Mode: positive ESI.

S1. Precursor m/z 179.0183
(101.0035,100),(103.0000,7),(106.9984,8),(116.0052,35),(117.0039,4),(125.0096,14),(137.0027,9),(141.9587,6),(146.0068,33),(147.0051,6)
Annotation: The ion is C4H12NaO2S2+. Another ion of the same compound would help confirm this. Retention 2.0 min.
Peaks:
101.0035 C2H6NaOS+
106.9984 C3H7S2+
125.0096 C3H9OS2+

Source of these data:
Acquired on: Maxis II HD Bruker q-TOF
Preparation in this study: Natural product library plate 15 injected at 5 or 10 uL; Bruker Maxis II HD q-TOF, data-dependent MS/MS with varied filtering windows.
Material: NIH natural products library plate 15
Method: filtering window 7 Da
Study: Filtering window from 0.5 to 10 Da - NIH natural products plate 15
